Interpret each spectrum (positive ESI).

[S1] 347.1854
++++ above 70% of base peak at m/z 347.1848 [C20H27O5+ (precursor)].
+++ 30-70% at m/z 329.1750 [C20H25O4+].
++ 10-30% at m/z 269.1537 [C18H21O2+], 301.1799 [C19H25O3+], 287.1644 [C18H23O3+], 283.1696 [C19H23O2+], 315.1595 [C19H23O4+], 107.0855 [C8H11+], 95.0857 [C7H11+], 273.1492 [C17H21O3+], 157.1015 [C12H13+], 241.1587 [C17H21O+], 255.1385 [C17H19O2+], 227.1429 [C16H19O+], 311.1642 [C20H23O3+], 171.1167 [C13H15+], 133.1013 [C10H13+], 213.1278 [C15H17O+], 119.0857 [C9H11+], 145.1012 [C11H13+], 187.1117 [C13H15O+], 81.0703 [C6H9+].
Result: Ion formula C20H27O5+; adduct and structure open. (p = 1.00). Observed at 501 s.

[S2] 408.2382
++++ above 70% of base peak at m/z 373.2017 [C22H29O5+], 391.2125 [C22H31O6+].
+++ 30-70% at m/z 391.1738, 359.1862 [C21H27O5+], 345.1695 [C20H25O5+], 373.1635, 313.1799 [C20H25O3+], 355.1908 [C22H27O4+], 345.2068 [C21H29O4+], 341.1754 [C21H25O4+], 331.1537 [C19H23O5+], 327.1591 [C20H23O4+], 331.1912 [C20H27O4+], 313.1433 [C19H21O4+], 359.1479, 299.1647 [C19H23O3+], 348.2691, 327.1962 [C21H27O3+].
++ 10-30% at m/z 285.1488, 133.1012 [C10H13+], 157.1010 [C12H13+], 285.1843 [C19H25O2+].
Result: C22H34NO6+; most likely C22H30O6 as [M+NH4]+. No structure assigned. (p = 0.95). Observed at 499 s.
Possible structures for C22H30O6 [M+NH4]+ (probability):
- 11% Neoquassin, COC1=CC(C)C2CC3OC(O)CC4C(C)=C(OC)C(=O)C(C2(C)C1=O)C34C
- 89% none of these

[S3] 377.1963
++++ above 70% of base peak at m/z 377.1953 [C21H29O6+ (precursor)], 359.1856 [C21H27O5+].
+++ 30-70% at m/z 299.1646 [C19H23O3+], 341.1750 [C21H25O4+], 313.1800 [C20H25O3+], 345.1705 [C20H25O5+], 281.1541 [C19H21O2+], 109.0650 [C7H9O+], 331.1881.
++ 10-30% at m/z 327.1598 [C20H23O4+], 317.1750 [C19H25O4+], 157.1015 [C12H13+], 257.1536 [C17H21O2+], 271.1695 [C18H23O2+], 173.0968 [C12H13O+], 360.1850, 239.1429 [C17H19O+], 83.0493 [C5H7O+], 225.1284 [C16H17O+], 107.0859 [C8H11+], 285.1488 [C18H21O3+], 135.0806 [C9H11O+].
Result: Ion formula C21H29O6+; adduct and structure open. Class: Prenol lipids. (p = 1.00). Observed at 497 s.

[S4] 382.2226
++++ above 70% of base peak at m/z 347.1856 [C20H27O5+].
+++ 30-70% at m/z 365.1964 [C20H29O6+], 319.1907 [C19H27O4+], 287.1644 [C18H23O3+], 333.1700 [C19H25O5+].
++ 10-30% at m/z 315.1594 [C19H23O4+], 301.1798 [C19H25O3+], 329.1750 [C20H25O4+], 269.1538 [C18H21O2+], 241.1590 [C17H21O+], 305.1749 [C18H25O4+], 365.1580, 259.1698 [C17H23O2+], 347.1477, 273.1836, 245.1541 [C16H21O2+], 113.0597 [C6H9O2+], 305.1384 [C17H21O5+], 273.1147, 333.1324, 259.1333, 287.1283 [C17H19O4+].
Result: C20H32NO6+; most likely C20H28O6 as [M+NH4]+. No structure assigned. (p = 0.99). Observed at 502 s.

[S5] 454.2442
++++ above 70% of base peak at m/z 243.1957 [C14H27O3+], 419.2046, 243.1592 [C13H23O4+].
+++ 30-70% at m/z 405.1955, 387.1798 [C22H27O6+], 359.1857 [C21H27O5+], 437.2231, 401.1917, 341.1748 [C21H25O4+], 373.2016 [C22H29O5+], 121.1016 [C9H13+], 133.1014 [C10H13+], 169.1219 [C10H17O2+], 129.0909 [C7H13O2+], 299.1640, 109.0650 [C7H9O+], 327.1587 [C20H23O4+], 145.1016 [C11H13+], 81.0701 [C6H9+].
++ 10-30% at m/z 107.0858 [C8H11+], 323.1638 [C21H23O3+], 159.1167 [C12H15+].
Result: C23H36NO8+; most likely C23H32O8 as [M+NH4]+. No structure assigned. (p = 0.91). Observed at 500 s.

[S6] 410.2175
++++ above 70% of base peak at m/z 375.1801 [C21H27O6+], 393.1907 [C21H29O7+], 361.1648 [C20H25O6+].
+++ 30-70% at m/z 343.1540 [C20H23O5+], 315.1596 [C19H23O4+], 347.1855 [C20H27O5+], 333.1702 [C19H25O5+], 375.2184, 297.1487 [C19H21O3+], 255.1390, 283.1331 [C18H19O3+].
++ 10-30% at m/z 301.1429 [C18H21O4+], 343.1917, 357.1689, 329.1754 [C20H25O4+], 269.1538 [C18H21O2+], 273.1488 [C17H21O3+], 171.1171 [C13H15+], 159.1169 [C12H15+], 145.1017 [C11H13+], 287.1644 [C18H23O3+], 135.0808 [C9H11O+].
Result: C21H32NO7+; most likely C21H28O7 as [M+NH4]+. No structure assigned. (p = 0.96). Observed at 498 s.

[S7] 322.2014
++++ above 70% of base peak at m/z 287.1645 [C18H23O3+].
+++ 30-70% at m/z 305.1746 [C18H25O4+].
++ 10-30% at m/z 322.2021 [C18H28NO4+ (precursor)].
+ below 10% at m/z 187.1120 [C13H15O+], 119.0857 [C9H11+], 227.1434 [C16H19O+], 269.1541 [C18H21O2+], 241.1588 [C17H21O+], 259.1698 [C17H23O2+], 83.0494 [C5H7O+], 189.1273, 173.0965, 245.1542, 305.1392, 189.0914, 199.1690, 105.0701, 171.1171, 159.1168, 157.1016, 259.1326, 161.0964.
Result: C18H28NO4+; most likely C18H24O4 as [M+NH4]+. No structure assigned. (p = 0.98). Observed at 501 s.
Possible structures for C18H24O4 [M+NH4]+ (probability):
- 14% CC1=CC(=O)C(C)(CCC(=O)O)C2C3CC4CC12CC4(C)O3
- 13% CC(C=CC1(O)C(C)=C(C2CC2)C(=O)CC1(C)C)=CC(=O)O
- 6% C=CCC1=C(C)C(O)(C=CC(C)=CC(=O)O)C(C)(C)CC1=O
- 6% CC12CCC34CC3(CC(=O)O)C(=O)CCC4C1(C)CCC2=O
- 61% none of these

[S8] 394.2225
++++ above 70% of base peak at m/z 359.1858 [C21H27O5+], 377.1964 [C21H29O6+].
+++ 30-70% at m/z 331.1907 [C20H27O4+], 345.1698 [C20H25O5+], 299.1643 [C19H23O3+], 313.1800 [C20H25O3+], 327.1594 [C20H23O4+], 341.1748 [C21H25O4+], 317.1752 [C19H25O4+].
++ 10-30% at m/z 281.1540 [C19H21O2+], 285.1854 [C19H25O2+], 377.1580, 271.1695 [C18H23O2+], 285.1489 [C18H21O3+], 107.0855 [C8H11+], 359.1476, 253.1597 [C18H21O+], 95.0857 [C7H11+], 331.1536 [C19H23O5+], 159.1168 [C12H15+], 239.1441, 225.1284.
Result: C21H32NO6+; most likely C21H28O6 as [M+NH4]+. No structure assigned. (p = 0.99). Observed at 502 s.

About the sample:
Source given for the study: Ocean Environmental Samples
Instrument: Q Exactive
Method: Q Exactive
Dataset: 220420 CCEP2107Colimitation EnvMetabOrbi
Tags: Ocean
Accession: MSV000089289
